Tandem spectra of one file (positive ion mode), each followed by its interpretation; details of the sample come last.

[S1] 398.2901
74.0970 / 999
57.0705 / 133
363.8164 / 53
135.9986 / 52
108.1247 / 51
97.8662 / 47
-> The ion is C22H40NO5+. Estimated probability 0.95. Retention time: 584 s.
Chance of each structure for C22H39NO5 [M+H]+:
  CC(C)CC(CC=C1CC(CO)(CN(O)C(=O)C(C)(C)C)OC1=O)CC(C)C: 0.11
  other: 0.89
Peak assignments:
  57.0705 C4H9+
  74.0970 C4H12N+

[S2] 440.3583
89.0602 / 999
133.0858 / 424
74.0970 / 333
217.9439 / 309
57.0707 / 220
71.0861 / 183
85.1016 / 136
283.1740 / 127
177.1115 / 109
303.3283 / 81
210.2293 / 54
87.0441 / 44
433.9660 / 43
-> The ion is C22H50NO7+. Likely class: Organooxygen compounds. Estimated probability 1.00. Retention time: 594 s.
Peak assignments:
  57.0707 C4H9+
  71.0861 C5H11+
  85.1016 C6H13+
  87.0441 C4H7O2+
  89.0602 C4H9O2+
  133.0858 C6H13O3+

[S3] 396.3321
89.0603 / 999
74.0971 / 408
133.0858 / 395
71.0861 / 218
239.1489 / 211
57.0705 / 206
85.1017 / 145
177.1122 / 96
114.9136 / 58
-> The ion is C20H46NO6+. Likely class: Organooxygen compounds. Estimated probability 0.99. Retention time: 594 s.
Peak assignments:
  57.0705 C4H9+
  71.0861 C5H11+
  85.1017 C6H13+
  89.0603 C4H9O2+
  133.0858 C6H13O3+
  177.1122 C8H17O4+
  239.1489 C10H23O6+ (loss of C10H23N)

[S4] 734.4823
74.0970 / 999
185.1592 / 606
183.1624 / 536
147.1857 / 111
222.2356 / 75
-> Unknown. Retention time: 595 s.

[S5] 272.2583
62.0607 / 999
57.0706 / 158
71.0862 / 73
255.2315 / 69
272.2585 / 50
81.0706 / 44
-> Lipid: NAE 14:0 (C16H33NO2, [M+H]+). Retention time: 605 s.
Peak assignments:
  57.0706 C4H9+
  62.0607 C2H8NO+
  71.0862 C5H11+
  81.0706 C6H9+ (loss of C10H25NO2)
  272.2585 precursor

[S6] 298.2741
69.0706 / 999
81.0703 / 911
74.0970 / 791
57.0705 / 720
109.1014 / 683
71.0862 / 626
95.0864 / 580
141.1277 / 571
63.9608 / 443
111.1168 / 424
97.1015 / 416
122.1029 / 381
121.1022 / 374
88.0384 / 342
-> The ion is C18H36NO2+. Likely class: Fatty Acyls. Estimated probability 1.00. Retention time: 609 s.
Peak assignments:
  57.0705 C4H9+
  69.0706 C5H9+
  71.0862 C5H11+
  81.0703 C6H9+
  95.0864 C7H11+
  97.1015 C7H13+
  109.1014 C8H13+ (loss of C10H23NO2)
  111.1168 C8H15+ (loss of C10H21NO2)
  121.1022 C9H13+ (loss of C9H23NO2)
  141.1277 C9H17O+ (loss of C9H19NO)

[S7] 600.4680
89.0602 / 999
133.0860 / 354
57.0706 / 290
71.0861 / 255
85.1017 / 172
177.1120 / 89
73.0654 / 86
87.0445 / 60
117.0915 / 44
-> C30H62O10, seen as [M+NH4]+. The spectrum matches Polidocanol, CCCCCCCCCCCCOCCOCCOCCOCCOCCOCCOCCOCCOCCO (MSI level 2). The spectrum does not place double bonds or branches. Class: Organooxygen compounds. Retention time: 626 s.
Peak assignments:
  57.0706 C4H9+
  71.0861 C5H11+
  73.0654 C4H9O+
  85.1017 C6H13+
  87.0445 C4H7O2+
  89.0602 C4H9O2+
  117.0915 C6H13O2+
  133.0860 C6H13O3+
  177.1120 C8H17O4+

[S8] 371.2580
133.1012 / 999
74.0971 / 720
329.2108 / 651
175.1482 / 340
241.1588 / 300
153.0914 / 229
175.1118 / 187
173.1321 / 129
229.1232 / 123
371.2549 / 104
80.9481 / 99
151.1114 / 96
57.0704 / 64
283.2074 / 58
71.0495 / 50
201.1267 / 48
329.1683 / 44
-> The ion is C24H35O3+. Estimated probability 0.95. Retention time: 630 s.
Peak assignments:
  57.0704 C4H9+
  71.0495 C4H7O+
  133.1012 C10H13+
  151.1114 C10H15O+
  153.0914 C9H13O2+
  173.1321 C13H17+ (loss of C11H18O3)
  175.1118 C12H15O+ (loss of C12H20O2)
  175.1482 C13H19+ (loss of C11H16O3)
  229.1232 C15H17O2+ (loss of C9H18O)
  241.1588 C17H21O+ (loss of C7H14O2)
  283.2074 C20H27O+ (loss of C4H8O2)
  371.2549 precursor

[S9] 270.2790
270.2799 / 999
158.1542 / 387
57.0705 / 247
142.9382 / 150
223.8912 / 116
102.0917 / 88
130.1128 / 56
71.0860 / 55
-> C17H36NO+; most likely C17H35NO as [M+H]+. No structure assigned. Estimated probability 0.92. Retention time: 630 s.
Chance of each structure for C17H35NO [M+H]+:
  N,N-bis(2-ethylhexyl)formamide, CCCCC(CC)CN(C=O)CC(CC)CCCC: 0.28
  N,N-dioctylformamide, CCCCCCCCN(C=O)CCCCCCCC: 0.06
  N-octylnonanamide, CCCCCCCCNC(=O)CCCCCCCC: 0.04
  other: 0.62
Peak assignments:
  57.0705 C4H9+
  71.0860 C5H11+ (loss of C12H25NO)
  102.0917 C5H12NO+ (loss of C12H24)
  158.1542 C9H20NO+ (loss of C8H16)
  270.2799 precursor

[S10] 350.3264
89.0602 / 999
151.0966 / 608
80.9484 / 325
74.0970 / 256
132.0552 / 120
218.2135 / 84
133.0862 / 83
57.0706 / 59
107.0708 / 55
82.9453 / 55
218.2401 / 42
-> The ion is C19H44NO4+. Likely class: Organooxygen compounds. Estimated probability 0.93. Retention time: 640 s.
Peak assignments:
  57.0706 C4H9+
  107.0708 C4H11O3+
  151.0966 C6H15O4+ (loss of C13H29N)

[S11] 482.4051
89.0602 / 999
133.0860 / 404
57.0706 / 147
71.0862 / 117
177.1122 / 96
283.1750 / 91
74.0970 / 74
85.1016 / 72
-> C25H56NO7+; most likely C25H52O7 as [M+NH4]+. No structure assigned. Likely class: Organooxygen compounds. Estimated probability 0.98. Retention time: 643 s.
Chance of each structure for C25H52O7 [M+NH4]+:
  CCCCCCCCCCCCCOCCOCCOCCOCCOCCOCCO: 0.30
  CC(C)CCCCCCCCCCOCCOCCOCCOCCOCCOCCO: 0.11
  other: 0.59
Peak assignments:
  57.0706 C4H9+
  71.0862 C5H11+
  85.1016 C6H13+
  283.1750 C12H27O7+ (loss of C13H29N)

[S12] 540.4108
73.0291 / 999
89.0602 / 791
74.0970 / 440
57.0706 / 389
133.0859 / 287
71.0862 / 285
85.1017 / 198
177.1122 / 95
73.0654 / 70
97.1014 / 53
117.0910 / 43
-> The ion is C27H58NO9+. Likely class: Carboxylic acids and derivatives. Estimated probability 0.99. Retention time: 644 s.
Peak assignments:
  57.0706 C4H9+
  71.0862 C5H11+
  73.0291 C3H5O2+
  73.0654 C4H9O+
  85.1017 C6H13+
  89.0602 C4H9O2+
  97.1014 C7H13+
  117.0910 C6H13O2+
  133.0859 C6H13O3+
  177.1122 C8H17O4+

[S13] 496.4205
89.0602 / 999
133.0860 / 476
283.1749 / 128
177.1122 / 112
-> C26H58NO7+; most likely C26H54O7 as [M+NH4]+. No structure assigned. Likely class: Organooxygen compounds. Estimated probability 0.91. Retention time: 652 s.
Chance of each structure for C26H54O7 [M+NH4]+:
  3,6,9,12,15,18-Hexaoxadotriacontan-1-ol, CCCCCCCCCCCCCCOCCOCCOCCOCCOCCOCCO: 0.30
  CCCCCCCCCCCCC(C)OCCOCCOCCOCCOCCOCCO (in silico): 0.07
  other: 0.63

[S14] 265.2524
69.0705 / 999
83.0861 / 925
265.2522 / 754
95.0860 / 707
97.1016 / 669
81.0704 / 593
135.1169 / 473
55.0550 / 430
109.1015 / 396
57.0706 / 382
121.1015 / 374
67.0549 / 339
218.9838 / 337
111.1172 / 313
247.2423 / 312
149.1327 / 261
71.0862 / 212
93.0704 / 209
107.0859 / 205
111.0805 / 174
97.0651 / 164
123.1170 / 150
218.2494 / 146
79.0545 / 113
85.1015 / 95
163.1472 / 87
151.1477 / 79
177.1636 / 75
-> The ion is C18H33O+. Likely class: Fatty Acyls. Estimated probability 1.00. Retention time: 652 s.
Peak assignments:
  55.0550 C4H7+
  57.0706 C4H9+
  67.0549 C5H7+ (loss of C13H26O)
  69.0705 C5H9+ (loss of C13H24O)
  71.0862 C5H11+ (loss of C13H22O)
  79.0545 C6H7+ (loss of C12H26O)
  81.0704 C6H9+ (loss of C12H24O)
  83.0861 C6H11+ (loss of C12H22O)
  85.1015 C6H13+ (loss of C12H20O)
  93.0704 C7H9+ (loss of C11H24O)
  95.0860 C7H11+ (loss of C11H22O)
  97.0651 C6H9O+ (loss of C12H24)
  97.1016 C7H13+ (loss of C11H20O)
  107.0859 C8H11+ (loss of C10H22O)
  109.1015 C8H13+ (loss of C10H20O)
  111.0805 C7H11O+ (loss of C11H22)
  111.1172 C8H15+ (loss of C10H18O)
  121.1015 C9H13+ (loss of C9H20O)
  123.1170 C9H15+ (loss of C9H18O)
  135.1169 C10H15+ (loss of C8H18O)
  149.1327 C11H17+ (loss of C7H16O)
  151.1477 C11H19+ (loss of C7H14O)
  177.1636 C13H21+ (loss of C5H12O)
  247.2423 C18H31+ (loss of H2O)
  265.2522 precursor

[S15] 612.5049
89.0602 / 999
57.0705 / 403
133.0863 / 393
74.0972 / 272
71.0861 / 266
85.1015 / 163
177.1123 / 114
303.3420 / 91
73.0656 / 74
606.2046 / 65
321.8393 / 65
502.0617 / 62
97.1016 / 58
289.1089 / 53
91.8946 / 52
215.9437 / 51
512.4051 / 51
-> The ion is C32H70NO9+. Likely class: Organooxygen compounds. Estimated probability 1.00. Retention time: 682 s.
Peak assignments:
  57.0705 C4H9+
  71.0861 C5H11+
  73.0656 C4H9O+
  85.1015 C6H13+
  97.1016 C7H13+

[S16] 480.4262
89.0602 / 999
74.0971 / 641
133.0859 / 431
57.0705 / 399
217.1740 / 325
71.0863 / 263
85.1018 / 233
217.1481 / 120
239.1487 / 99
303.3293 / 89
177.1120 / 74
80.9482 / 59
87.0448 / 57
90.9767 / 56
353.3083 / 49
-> The ion is C26H58NO6+. Likely class: Organooxygen compounds. Estimated probability 0.98. Retention time: 684 s.
Peak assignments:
  57.0705 C4H9+
  71.0863 C5H11+
  85.1018 C6H13+
  87.0448 C4H7O2+
  239.1487 C10H23O6+

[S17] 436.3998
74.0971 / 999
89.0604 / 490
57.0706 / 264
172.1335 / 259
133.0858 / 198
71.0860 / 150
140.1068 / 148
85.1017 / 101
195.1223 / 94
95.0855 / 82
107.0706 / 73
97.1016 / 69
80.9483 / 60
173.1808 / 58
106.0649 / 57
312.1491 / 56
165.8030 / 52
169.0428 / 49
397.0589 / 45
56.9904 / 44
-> The ion is C24H54NO5+. Likely class: Organooxygen compounds. Estimated probability 0.99. Retention time: 685 s.
Peak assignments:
  57.0706 C4H9+
  71.0860 C5H11+
  85.1017 C6H13+
  95.0855 C7H11+
  97.1016 C7H13+
  107.0706 C4H11O3+
  172.1335 C9H18NO2+
  195.1223 C8H19O5+

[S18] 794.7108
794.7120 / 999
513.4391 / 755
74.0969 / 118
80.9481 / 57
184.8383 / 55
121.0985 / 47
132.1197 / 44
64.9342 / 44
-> Not annotated. Retention time: 770 s.

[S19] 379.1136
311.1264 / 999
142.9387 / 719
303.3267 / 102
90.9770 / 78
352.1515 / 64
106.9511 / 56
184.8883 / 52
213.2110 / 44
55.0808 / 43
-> No annotation. Retention time: 804 s.

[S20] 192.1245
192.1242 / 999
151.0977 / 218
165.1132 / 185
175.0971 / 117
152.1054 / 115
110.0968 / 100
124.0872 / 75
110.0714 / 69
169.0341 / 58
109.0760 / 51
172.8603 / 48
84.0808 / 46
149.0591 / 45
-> The ion is C9H14N5+. Estimated probability 1.00. Retention time: 844 s.
Peak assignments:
  84.0808 C5H10N+ (loss of C4H4N4)
  109.0760 C6H9N2+ (loss of C3H5N3)
  110.0714 C5H8N3+ (loss of C4H6N2)
  110.0968 C7H12N+ (loss of C2H2N4)
  124.0872 C6H10N3+ (loss of C3H4N2)
  151.0977 C7H11N4+ (loss of C2H3N)
  152.1054 C7H12N4+•
  165.1132 C8H13N4+ (loss of HCN)
  192.1242 precursor

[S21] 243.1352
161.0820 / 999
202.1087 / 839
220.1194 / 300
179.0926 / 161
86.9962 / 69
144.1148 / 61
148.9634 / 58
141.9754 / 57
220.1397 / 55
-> The ion is C12H15N6+. This ion alone may not settle the call. Estimated probability 0.98. Retention time: 889 s.
Peak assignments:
  161.0820 C8H9N4+ (loss of C4H6N2)
  202.1087 C10H12N5+ (loss of C2H3N)

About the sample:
Source given for the study: environmental samples
Mass spectrometer: Q Exactive
Run details: method: LC-MS/MS positive mode, Q Exactive; material: seawater dissolved organic matter (PPL extract); setting: CTD cast seawater
Study: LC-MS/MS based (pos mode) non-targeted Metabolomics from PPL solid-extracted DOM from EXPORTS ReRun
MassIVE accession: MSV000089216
